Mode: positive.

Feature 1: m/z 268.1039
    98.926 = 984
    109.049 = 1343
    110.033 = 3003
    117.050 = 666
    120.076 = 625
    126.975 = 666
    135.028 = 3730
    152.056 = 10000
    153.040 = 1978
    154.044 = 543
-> [M+H]+ of 2'-Deoxyguanosine (C10H13N5O4); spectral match. Nc1nc2c(ncn2C2CC(O)C(CO)O2)c(=O)[nH]1 Regioisomers cannot be ruled out by MS2. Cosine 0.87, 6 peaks. Retention 60 s.
Fragment ions: 153.040 C5H5N4O2+ | 152.056 C5H6N5O+ protonated guanine | 110.033 C4H4N3O+ | 109.049 C3H9O4+

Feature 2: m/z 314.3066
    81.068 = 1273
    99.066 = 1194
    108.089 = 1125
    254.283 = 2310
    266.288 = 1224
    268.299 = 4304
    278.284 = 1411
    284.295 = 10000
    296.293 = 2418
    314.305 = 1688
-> Composition C19H40NO2+; not identified further. Confidence 0.97. Retention 431 s.
Fragment ions: 314.305 C19H40NO2+ (precursor) | 296.293 C19H38NO+ loss of H2O | 284.295 C18H38NO+ loss of CH2O | 278.284 C19H36N+ loss of 2 H2O | 268.299 C18H38N+ loss of CH2O2 | 254.283 C17H36N+ loss of C2H4O2

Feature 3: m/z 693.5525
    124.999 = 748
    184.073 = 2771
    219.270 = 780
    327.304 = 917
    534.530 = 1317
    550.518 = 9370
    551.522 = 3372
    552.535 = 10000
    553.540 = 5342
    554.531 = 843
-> Composition C37H78N2O7P+; not identified further. Confidence 0.98. Retention 499 s.
Fragment ions: 552.535 C35H70NO3+ | 550.518 C35H68NO3+ | 327.304 C24H39+ | 124.999 C2H6O4P+

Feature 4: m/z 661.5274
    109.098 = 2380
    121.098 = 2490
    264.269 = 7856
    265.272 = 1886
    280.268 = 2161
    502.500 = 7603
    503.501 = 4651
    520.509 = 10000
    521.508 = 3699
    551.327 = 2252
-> Composition C36H74N2O6P+; not identified further. Class: Organic phosphoric acids and derivatives. Confidence 0.98. Retention 550 s.
Fragment ions: 520.509 C34H66NO2+ | 502.500 C34H64NO+ | 264.269 C18H34N+ | 121.098 C4H13N2O2+

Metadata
Organism listed for the study: Homo sapiens
MS platform: maXis
Preparation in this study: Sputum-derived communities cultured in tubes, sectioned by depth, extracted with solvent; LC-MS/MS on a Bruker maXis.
Material: sputum culture section
Treatment: tobramycin
Data set: 3D WinCF Tubes
